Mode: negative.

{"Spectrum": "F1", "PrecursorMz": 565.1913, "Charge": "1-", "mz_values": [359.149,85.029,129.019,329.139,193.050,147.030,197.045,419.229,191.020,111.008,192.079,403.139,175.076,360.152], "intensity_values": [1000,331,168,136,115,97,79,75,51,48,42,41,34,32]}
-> The ion is C27H33O13-. Confidence 0.98. Observed at 219 s. Collision energy 30.
Peaks: 85.029 = C4H5O2-; 111.008 = C5H3O3-; 129.019 = C5H5O4-; 147.030 = C5H7O5-; 191.020 = C6H7O7-; 193.050 = C10H9O4-; 197.045 = C9H9O5-; 329.139 = C19H21O5-; 359.149 = C20H23O6-; 403.139 = C21H23O8-

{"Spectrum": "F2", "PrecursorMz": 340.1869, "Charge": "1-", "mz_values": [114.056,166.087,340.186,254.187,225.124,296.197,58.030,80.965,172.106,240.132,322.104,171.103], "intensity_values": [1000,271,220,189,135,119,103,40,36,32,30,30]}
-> C16H26N3O5-; most likely C16H27N3O5 as [M-H]-. No structure assigned. Confidence 0.98. Observed at 221 s. Collision energy 30.
Candidates for C16H27N3O5 [M-H]-, with the chance of each: CC(=O)NC(C)C(=O)NC(CC(C)C)C(=O)N1CCCC1C(=O)O (in silico): 0.11; something else: 0.89
Peaks: 58.030 = C2H4NO-; 114.056 = C5H8NO2-; 166.087 = C9H12NO2-; 225.124 = C11H17N2O3-; 254.187 = C13H24N3O2- loss of C3H2O3; 296.197 = C15H26N3O3- loss of CO2; 340.186 = C16H26N3O5- (precursor)

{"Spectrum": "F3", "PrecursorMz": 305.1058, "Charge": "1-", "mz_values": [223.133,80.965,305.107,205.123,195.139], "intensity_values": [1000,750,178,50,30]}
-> Best ion formula, uncertain: C13H21O6S-. Confidence 0.58. Observed at 230 s. Collision energy 30.
Peaks: 80.965 = HO3S-; 205.123 = C13H17O2- loss of H4O4S; 223.133 = C13H19O3- loss of H2O3S; 305.107 = C13H21O6S- (precursor)

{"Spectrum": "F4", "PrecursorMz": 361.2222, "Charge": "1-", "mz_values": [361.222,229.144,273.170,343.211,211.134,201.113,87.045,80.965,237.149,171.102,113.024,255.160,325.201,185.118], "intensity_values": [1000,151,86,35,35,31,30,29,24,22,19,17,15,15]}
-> C18H33O7-; most likely C18H34O7 as [M-H]-. No structure assigned. Confidence 0.99. Observed at 226 s. Collision energy 30.
Candidates for C18H34O7 [M-H]-, with the chance of each: CCC(O)C(O)CC(O)C(O)C=CC(O)CCCCCCCC(=O)O (in silico): 0.07; CCC(O)C(O)CC1OC(C(O)CCCCCCCC(=O)O)CC1O (in silico): 0.04; something else: 0.89
Peaks: 87.045 = C4H7O2-; 113.024 = C5H5O3-; 171.102 = C9H15O3-; 185.118 = C10H17O3-; 201.113 = C10H17O4-; 211.134 = C12H19O3-; 229.144 = C12H21O4-; 255.160 = C14H23O4-; 273.170 = C14H25O5- loss of C4H8O2; 325.201 = C18H29O5- loss of 2 H2O; 343.211 = C18H31O6- loss of H2O; 361.222 = C18H33O7- (precursor)

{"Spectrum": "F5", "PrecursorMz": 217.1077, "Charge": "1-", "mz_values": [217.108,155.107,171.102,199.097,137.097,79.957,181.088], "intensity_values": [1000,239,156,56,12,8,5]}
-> The ion is C10H17O5-. Confidence 1.00. Observed at 226 s. Collision energy 30.
Peaks: 137.097 = C9H13O- loss of CH4O4; 155.107 = C9H15O2- loss of CH2O3; 171.102 = C9H15O3- loss of CH2O2; 199.097 = C10H15O4- loss of H2O; 217.108 = C10H17O5- (precursor)

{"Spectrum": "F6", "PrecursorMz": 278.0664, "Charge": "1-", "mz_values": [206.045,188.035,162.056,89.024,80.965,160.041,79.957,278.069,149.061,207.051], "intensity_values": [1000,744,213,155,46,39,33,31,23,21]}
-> C13H12NO6-; most likely C13H13NO6 as [M-H]-. No structure assigned. Confidence 0.97. Observed at 220 s. Collision energy 30.
Peaks: 89.024 = C3H5O3-; 162.056 = C9H8NO2-; 188.035 = C10H6NO3- loss of C3H6O3; 206.045 = C10H8NO4- loss of C3H4O2; 278.069 = C13H12NO6- (precursor)

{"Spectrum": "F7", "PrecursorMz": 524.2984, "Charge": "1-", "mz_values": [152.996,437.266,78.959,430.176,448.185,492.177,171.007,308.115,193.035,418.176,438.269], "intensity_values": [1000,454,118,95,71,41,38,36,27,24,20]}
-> LPS 18:0, C24H48NO9P, [M-H]- (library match). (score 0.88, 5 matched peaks). Observed at 229 s. Collision energy 30.
Peaks: 78.959 = O3P-; 152.996 = C3H6O5P-; 171.007 = C3H8O6P-; 437.266 = C21H42O7P- loss of C3H5NO2

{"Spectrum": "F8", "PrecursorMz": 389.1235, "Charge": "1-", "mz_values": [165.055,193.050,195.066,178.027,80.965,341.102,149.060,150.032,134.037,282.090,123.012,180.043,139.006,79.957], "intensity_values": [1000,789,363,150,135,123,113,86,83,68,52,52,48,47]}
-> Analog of 3-methoxy-4-[2-methoxy-4-(1,2,3-trihydroxypropyl)phenoxy]benzoic acid (COc1cc(C(=O)O)ccc1Oc1ccc(C(O)C(O)CO)cc1OC); mass difference +26.0157, +C2H2. That gives C20H22O8 ([M-H]-). The formula is firmer than the structure. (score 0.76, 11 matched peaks). Observed at 226 s. Collision energy 30.
Peaks: 149.060 = C9H9O2-; 165.055 = C9H9O3-; 178.027 = C9H6O4-•; 193.050 = C10H9O4-; 195.066 = C10H11O4-; 341.102 = C19H17O6- loss of CH4O2

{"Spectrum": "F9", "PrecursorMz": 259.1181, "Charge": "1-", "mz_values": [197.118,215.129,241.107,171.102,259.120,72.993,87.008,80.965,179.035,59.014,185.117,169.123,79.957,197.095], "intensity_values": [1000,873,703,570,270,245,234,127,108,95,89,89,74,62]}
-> The ion is C12H19O6-. Confidence 1.00. Observed at 230 s. Collision energy 30.
Peaks: 59.014 = C2H3O2-; 72.993 = C2HO3-; 87.008 = C3H3O3-; 169.123 = C10H17O2- loss of C2H2O4; 171.102 = C9H15O3- loss of C3H4O3; 179.035 = C9H7O4- loss of C3H12O2; 185.117 = C10H17O3- loss of C2H2O3; 197.118 = C11H17O3- loss of CH2O3; 215.129 = C11H19O4- loss of CO2; 241.107 = C12H17O5- loss of H2O; 259.120 = C12H19O6- (precursor)

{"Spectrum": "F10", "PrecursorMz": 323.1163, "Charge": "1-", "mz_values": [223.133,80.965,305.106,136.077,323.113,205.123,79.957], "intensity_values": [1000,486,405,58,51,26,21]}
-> C13H23O7S-; most likely C13H24O7S as [M-H]-. No structure assigned. Confidence 0.96. Observed at 227 s. Collision energy 30.
Peaks: 80.965 = HO3S-; 223.133 = C13H19O3- loss of H4O4S; 305.106 = C13H21O6S- loss of H2O; 323.113 = C13H23O7S- (precursor)

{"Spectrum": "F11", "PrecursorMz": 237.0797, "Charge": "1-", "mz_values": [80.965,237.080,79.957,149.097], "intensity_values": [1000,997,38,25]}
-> C9H17O5S-; most likely C9H18O5S as [M-H]-. No structure assigned. Confidence 1.00. Observed at 222 s. Collision energy 30.
Candidates for C9H18O5S [M-H]-, with the chance of each: CCCCCCOC(=O)CCS(=O)(=O)O (in silico): 0.05; 1-hydroxy-3-oxononane-1-sulfonic acid, CCCCCCC(=O)CC(O)S(=O)(=O)O: 0.04; CCCCCCC(CC(=O)O)S(=O)(=O)O (in silico): 0.03; something else: 0.88
Peaks: 80.965 = HO3S-; 237.080 = C9H17O5S- (precursor)

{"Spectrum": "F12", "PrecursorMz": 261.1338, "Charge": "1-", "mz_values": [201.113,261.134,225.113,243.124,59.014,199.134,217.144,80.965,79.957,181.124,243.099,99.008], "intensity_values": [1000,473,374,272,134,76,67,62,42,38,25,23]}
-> The ion is C12H21O6-. Confidence 1.00. Observed at 220 s. Collision energy 30.
Peaks: 59.014 = C2H3O2-; 199.134 = C11H19O3- loss of CH2O3; 201.113 = C10H17O4- loss of C2H4O2; 217.144 = C11H21O4- loss of CO2; 225.113 = C12H17O4- loss of 2 H2O; 243.124 = C12H19O5- loss of H2O; 261.134 = C12H21O6- (precursor)

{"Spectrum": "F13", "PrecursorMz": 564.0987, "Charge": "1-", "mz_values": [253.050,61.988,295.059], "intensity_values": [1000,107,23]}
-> Level 4: C16H28N3O15P2-. Observed at 223 s. Collision energy 30.

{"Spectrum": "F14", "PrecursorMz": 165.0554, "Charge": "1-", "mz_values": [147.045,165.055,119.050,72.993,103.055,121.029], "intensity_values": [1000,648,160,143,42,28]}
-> C9H10O3, seen as [M-H]-. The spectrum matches 3-phenyllactic acid, O=C(O)C(O)Cc1ccccc1 (MSI level 2). Alternative with the same formula: Tropic acid (O=C(O)C(CO)c1ccccc1). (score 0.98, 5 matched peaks) Co-elutes with F8, which gives this ion as a fragment: possibly formed in the source. Observed at 229 s. Collision energy 30.
Peaks: 72.993 = C2HO3- loss of C7H8; 103.055 = C8H7- loss of CH2O3; 119.050 = C8H7O- loss of CH2O2; 147.045 = C9H7O2- loss of H2O; 165.055 = C9H9O3- (precursor)

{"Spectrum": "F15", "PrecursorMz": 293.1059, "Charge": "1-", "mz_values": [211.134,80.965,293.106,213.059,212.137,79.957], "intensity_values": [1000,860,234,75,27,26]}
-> Best ion formula, uncertain: C12H21O6S-. Confidence 0.84. Observed at 224 s. Collision energy 30.
Peaks: 80.965 = HO3S-; 211.134 = C12H19O3- loss of H2O3S; 213.059 = C10H13O3S- loss of C2H8O3; 293.106 = C12H21O6S- (precursor)

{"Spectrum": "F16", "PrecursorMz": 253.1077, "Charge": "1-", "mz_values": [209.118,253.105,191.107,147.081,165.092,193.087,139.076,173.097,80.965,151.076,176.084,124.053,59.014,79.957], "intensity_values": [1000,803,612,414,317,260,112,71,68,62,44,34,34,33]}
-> The ion is C13H17O5-. Confidence 1.00. Observed at 220 s. Collision energy 30.
Peaks: 139.076 = C8H11O2-; 147.081 = C10H11O-; 151.076 = C9H11O2-; 165.092 = C10H13O2- loss of C3H4O3; 173.097 = C12H13O- loss of CH4O4; 191.107 = C12H15O2- loss of CH2O3; 193.087 = C11H13O3- loss of C2H4O2; 209.118 = C12H17O3- loss of CO2

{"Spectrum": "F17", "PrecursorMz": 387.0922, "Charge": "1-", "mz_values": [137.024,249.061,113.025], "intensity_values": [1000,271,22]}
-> The ion is C16H19O11-. Confidence 1.00. Observed at 219 s. Collision energy 30.
Peaks: 137.024 = C7H5O3-; 249.061 = C9H13O8-

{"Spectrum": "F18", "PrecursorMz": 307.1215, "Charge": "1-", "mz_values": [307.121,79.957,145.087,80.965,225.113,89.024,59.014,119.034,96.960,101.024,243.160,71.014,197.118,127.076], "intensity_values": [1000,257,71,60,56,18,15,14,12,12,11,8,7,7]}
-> C13H23O6S-; most likely C13H24O6S as [M-H]-. No structure assigned. Confidence 0.74. Observed at 220 s. Collision energy 30.
Peaks: 59.014 = C2H3O2-; 80.965 = HO3S-; 89.024 = C3H5O3-; 96.960 = HO4S-; 101.024 = C4H5O3-; 119.034 = C4H7O4-; 145.087 = C7H13O3-; 225.113 = C12H17O4- loss of CH6O2S; 243.160 = C13H23O4- loss of O2S; 307.121 = C13H23O6S- (precursor)

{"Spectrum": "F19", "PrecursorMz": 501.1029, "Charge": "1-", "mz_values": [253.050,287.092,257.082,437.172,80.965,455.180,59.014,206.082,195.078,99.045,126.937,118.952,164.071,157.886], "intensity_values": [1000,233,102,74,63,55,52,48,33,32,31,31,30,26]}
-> C24H21O12-; most likely C24H22O12 as [M-H]-. No structure assigned. Confidence 0.94. Observed at 222 s. Collision energy 30.
Candidates for C24H22O12 [M-H]-, with the chance of each: O=C(O)CC(=O)OCC1OC(Oc2cc(O)c3c(=O)c(-c4ccccc4)coc3c2)C(O)C(O)C1O: 0.06; Malonyldaidzin, O=C(O)CC(=O)OCC1OC(Oc2ccc3c(=O)c(-c4ccc(O)cc4)coc3c2)C(O)C(O)C1O: 0.05; O=C(O)CC(=O)OCC1OC(Oc2cccc3c(=O)c(-c4ccc(O)cc4)coc23)C(O)C(O)C1O: 0.04; something else: 0.85
Peaks: 59.014 = C2H3O2-; 253.050 = C15H9O4-; 257.082 = C15H13O4-; 287.092 = C16H15O5-

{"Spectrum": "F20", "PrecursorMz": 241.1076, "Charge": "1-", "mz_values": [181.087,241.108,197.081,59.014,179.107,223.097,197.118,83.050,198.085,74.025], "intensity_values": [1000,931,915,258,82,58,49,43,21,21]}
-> The ion is C12H17O5-. Confidence 1.00. Observed at 222 s. Collision energy 30.
Peaks: 59.014 = C2H3O2-; 83.050 = C5H7O-; 179.107 = C11H15O2- loss of CH2O3; 181.087 = C10H13O3- loss of C2H4O2; 197.081 = C10H13O4- loss of C2H4O; 197.118 = C11H17O3- loss of CO2; 223.097 = C12H15O4- loss of H2O; 241.108 = C12H17O5- (precursor)

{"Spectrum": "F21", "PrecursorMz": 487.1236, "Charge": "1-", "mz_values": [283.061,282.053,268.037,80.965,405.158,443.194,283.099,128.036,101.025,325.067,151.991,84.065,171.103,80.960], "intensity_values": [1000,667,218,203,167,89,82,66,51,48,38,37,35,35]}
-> C24H23O11-; most likely C24H24O11 as [M-H]-. No structure assigned. Confidence 0.98. Observed at 223 s. Collision energy 30.
Peaks: 101.025 = C4H5O3-; 268.037 = C15H8O5-•; 282.053 = C16H10O5-•; 283.061 = C16H11O5-

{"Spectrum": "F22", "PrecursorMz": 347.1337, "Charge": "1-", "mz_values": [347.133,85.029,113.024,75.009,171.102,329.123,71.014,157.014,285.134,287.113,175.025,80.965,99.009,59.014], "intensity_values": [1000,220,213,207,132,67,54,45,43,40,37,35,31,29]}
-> The ion is C15H23O9-. Confidence 1.00. Observed at 219 s. Collision energy 30.
Peaks: 59.014 = C2H3O2-; 71.014 = C3H3O2-; 75.009 = C2H3O3-; 85.029 = C4H5O2-; 99.009 = C4H3O3-; 113.024 = C5H5O3-; 157.014 = C6H5O5-; 171.102 = C9H15O3-; 175.025 = C6H7O6-; 285.134 = C14H21O6- loss of CH2O3; 287.113 = C13H19O7- loss of C2H4O2; 329.123 = C15H21O8- loss of H2O; 347.133 = C15H23O9- (precursor)

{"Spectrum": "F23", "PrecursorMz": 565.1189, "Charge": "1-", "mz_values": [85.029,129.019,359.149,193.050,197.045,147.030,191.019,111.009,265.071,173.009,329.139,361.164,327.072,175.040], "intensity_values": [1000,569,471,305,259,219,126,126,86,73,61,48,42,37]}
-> C25H25O15-; most likely C25H26O15 as [M-H]-. No structure assigned. Likely class: Organooxygen compounds. Confidence 0.98. Observed at 220 s. Collision energy 30.
Candidates for C25H26O15 [M-H]-, with the chance of each: COc1cc(C=CC(=O)OC(C(=O)O)C(O)C(O)C(OC(=O)c2cc(OC)c(O)c(OC)c2)C(=O)O)ccc1O (in silico): 0.09; COc1cc(C=CC(=O)OC(C(O)C(=O)O)C(O)C(OC(=O)c2cc(OC)c(O)c(OC)c2)C(=O)O)ccc1O (in silico): 0.04; COc1cc(C=CC(=O)OC(C(OC(=O)c2cc(OC)c(O)c(OC)c2)C(=O)O)C(O)C(O)C(=O)O)ccc1O (in silico): 0.03; something else: 0.84
Peaks: 85.029 = C4H5O2-; 111.009 = C5H3O3-; 129.019 = C5H5O4-; 147.030 = C5H7O5-; 173.009 = C6H5O6-; 191.019 = C6H7O7-; 193.050 = C10H9O4-; 197.045 = C9H9O5-; 265.071 = C13H13O6-; 327.072 = C14H15O9-; 329.139 = C19H21O5-

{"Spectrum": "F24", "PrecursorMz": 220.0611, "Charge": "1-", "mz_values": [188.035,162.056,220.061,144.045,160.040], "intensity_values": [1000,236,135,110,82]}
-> The ion is C11H10NO4-. Confidence 1.00. Observed at 228 s. Collision energy 30.
Peaks: 144.045 = C9H6NO- loss of C2H4O3; 160.040 = C9H6NO2- loss of C2H4O2; 162.056 = C9H8NO2- loss of C2H2O2; 188.035 = C10H6NO3- loss of CH4O; 220.061 = C11H10NO4- (precursor)

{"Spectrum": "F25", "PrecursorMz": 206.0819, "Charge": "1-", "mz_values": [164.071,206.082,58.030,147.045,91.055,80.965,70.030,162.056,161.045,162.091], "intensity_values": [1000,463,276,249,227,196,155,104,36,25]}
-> Level 2: N-acetylphenylalanine | C11H13NO3 | [M-H]- | CC(=O)NC(Cc1ccccc1)C(=O)O Regioisomers cannot be ruled out by MS2. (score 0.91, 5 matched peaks). Observed at 223 s. Collision energy 30.
Peaks: 58.030 = C2H4NO-; 70.030 = C3H4NO-; 91.055 = C7H7- (*Cc1ccccc1); 147.045 = C9H7O2- (*C(Cc1ccccc1)C(=O)O); 164.071 = C9H10NO2- loss of C2H2O; 206.082 = C11H12NO3- (precursor)

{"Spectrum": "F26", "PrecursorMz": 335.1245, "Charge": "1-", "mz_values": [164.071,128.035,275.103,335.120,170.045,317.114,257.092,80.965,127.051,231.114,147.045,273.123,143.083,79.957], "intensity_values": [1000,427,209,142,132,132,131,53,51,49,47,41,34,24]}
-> The ion is C16H19N2O6-. Confidence 0.99. Observed at 219 s. Collision energy 30.
Peaks: 127.051 = C5H7N2O2-; 128.035 = C5H6NO3-; 147.045 = C9H7O2-; 164.071 = C9H10NO2-; 170.045 = C7H8NO4-; 231.114 = C13H15N2O2-; 257.092 = C14H13N2O3- loss of C2H6O3; 273.123 = C15H17N2O3- loss of CH2O3; 275.103 = C14H15N2O4- loss of C2H4O2; 317.114 = C16H17N2O5- loss of H2O; 335.120 = C16H19N2O6- (precursor)

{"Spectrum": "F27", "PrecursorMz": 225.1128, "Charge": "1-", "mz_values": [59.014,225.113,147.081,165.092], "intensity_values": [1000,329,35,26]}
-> The ion is C12H17O4-. Confidence 1.00. Observed at 219 s. Collision energy 30.
Peaks: 59.014 = C2H3O2-; 225.113 = C12H17O4- (precursor)

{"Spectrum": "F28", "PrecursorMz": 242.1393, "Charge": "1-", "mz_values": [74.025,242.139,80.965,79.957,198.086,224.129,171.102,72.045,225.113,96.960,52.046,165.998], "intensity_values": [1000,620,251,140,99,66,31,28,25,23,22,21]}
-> C12H20NO4-; most likely C12H21NO4 as [M-H]-. No structure assigned. Confidence 0.96. Observed at 226 s. Collision energy 30.
Peaks: 74.025 = C2H4NO2-; 224.129 = C12H18NO3- loss of H2O; 242.139 = C12H20NO4- (precursor)

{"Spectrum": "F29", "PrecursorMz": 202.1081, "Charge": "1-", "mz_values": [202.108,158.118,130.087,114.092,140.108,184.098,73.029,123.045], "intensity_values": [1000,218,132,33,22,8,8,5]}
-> C9H16NO4-; most likely C9H17NO4 as [M-H]-. No structure assigned. Likely class: Carboxylic acids and derivatives. Confidence 1.00. Observed at 224 s. Collision energy 30.
Candidates for C9H17NO4 [M-H]-, with the chance of each: N-Lactoyl-leucine (N-Lac-Leu), CC(C)CC(NC(=O)C(C)O)C(=O)O: 0.24; N-Lactoyl-isoleucine (N-Lac-Ile), CCC(C)C(NC(=O)C(C)O)C(=O)O (in silico): 0.04; something else: 0.72
Peaks: 114.092 = C6H12NO- loss of C3H4O3; 130.087 = C6H12NO2- loss of C3H4O2; 140.108 = C8H14NO- loss of CH2O3; 158.118 = C8H16NO2- loss of CO2; 202.108 = C9H16NO4- (precursor)

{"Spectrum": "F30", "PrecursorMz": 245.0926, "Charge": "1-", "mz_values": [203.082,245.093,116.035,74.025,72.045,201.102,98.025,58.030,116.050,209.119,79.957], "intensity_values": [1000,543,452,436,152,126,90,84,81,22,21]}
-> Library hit: N-Acetyltryptophan; C13H14N2O3; [M-H]-; CC(O)=NC(Cc1c[nH]c2ccccc12)C(=O)O. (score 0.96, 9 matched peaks). Observed at 227 s. Collision energy 30.
Peaks: 58.030 = C2H4NO-; 72.045 = C3H6NO-; 74.025 = C2H4NO2- glycinate; 98.025 = C4H4NO2-; 116.035 = C4H6NO3- (*C(N=C(C)O)C(=O)O); 116.050 = C8H6N- (*c1c[nH]c2ccccc12); 201.102 = C12H13N2O- loss of CO2; 203.082 = C11H11N2O2- loss of C2H2O; 245.093 = C13H13N2O3- (precursor)

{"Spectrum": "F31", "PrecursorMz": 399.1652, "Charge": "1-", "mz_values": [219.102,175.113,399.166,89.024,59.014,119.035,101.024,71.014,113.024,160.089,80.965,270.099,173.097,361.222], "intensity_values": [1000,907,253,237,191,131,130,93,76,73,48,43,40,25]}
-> [M-H]- of C19H28O9. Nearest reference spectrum Hexose +, CC1=CC(=O)CC(C)(C)C1(O)C=CC(=O)COC1OC(CO)C(O)C(O)C1O; the fit is partial, so an isomer is as likely. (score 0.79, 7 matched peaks). Observed at 224 s. Collision energy 30.
Peaks: 59.014 = C2H3O2-; 71.014 = C3H3O2-; 89.024 = C3H5O3-; 101.024 = C4H5O3-; 113.024 = C5H5O3-; 119.035 = C4H7O4-; 173.097 = C12H13O-; 175.113 = C12H15O-; 219.102 = C13H15O3-; 399.166 = C19H27O9- (precursor)

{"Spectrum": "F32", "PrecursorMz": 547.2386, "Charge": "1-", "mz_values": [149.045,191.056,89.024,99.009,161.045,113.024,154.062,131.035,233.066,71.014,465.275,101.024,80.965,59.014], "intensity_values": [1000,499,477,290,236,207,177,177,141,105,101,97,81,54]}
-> The ion is C25H39O13-. Confidence 1.00. Observed at 225 s. Collision energy 30.
Peaks: 59.014 = C2H3O2-; 71.014 = C3H3O2-; 89.024 = C3H5O3-; 99.009 = C4H3O3-; 101.024 = C4H5O3-; 113.024 = C5H5O3-; 131.035 = C5H7O4-; 149.045 = C5H9O5-; 161.045 = C6H9O5-; 191.056 = C7H11O6-; 233.066 = C9H13O7-

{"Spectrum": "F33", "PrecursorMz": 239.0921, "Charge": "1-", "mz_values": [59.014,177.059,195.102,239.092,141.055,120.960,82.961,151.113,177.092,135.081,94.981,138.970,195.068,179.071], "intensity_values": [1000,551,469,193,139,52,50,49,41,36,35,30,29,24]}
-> C12H15O5-; most likely C12H16O5 as [M-H]-. No structure assigned. Confidence 0.95. Observed at 218 s. Collision energy 30.
Candidates for C12H16O5 [M-H]-, with the chance of each: O=C(O)CC=CCC1C(=O)CCC1CC(=O)O (in silico): 0.12; 2-carboxyethyl-5-furanpentanoic acid, O=C(O)CCCCc1ccc(CCC(=O)O)o1: 0.07; O=C(O)CC1CCC2OC3CC2(CCC3=O)O1: 0.07; O=C(O)CC1CCC2OC3CC2(CC2OC23)O1: 0.05; 3-methyl-5-carboxypropyl-2-furanpropanoic acid, Cc1cc(CCCC(=O)O)oc1CCC(=O)O: 0.03; something else: 0.66
Peaks: 59.014 = C2H3O2-; 141.055 = C7H9O3- loss of C5H6O2; 151.113 = C10H15O- loss of C2O4; 177.092 = C11H13O2- loss of CH2O3; 195.102 = C11H15O3- loss of CO2; 239.092 = C12H15O5- (precursor)

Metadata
Source: Mus musculus
Acquired on: Thermo Orbitrap Exploris 120
Sample: time: 8 weeks; dose: 24 mg/kg; strain: C57BL/6J; extract: 80% methanol-water; treatment: sodium fluoride (gavage); material: ileal contents
Data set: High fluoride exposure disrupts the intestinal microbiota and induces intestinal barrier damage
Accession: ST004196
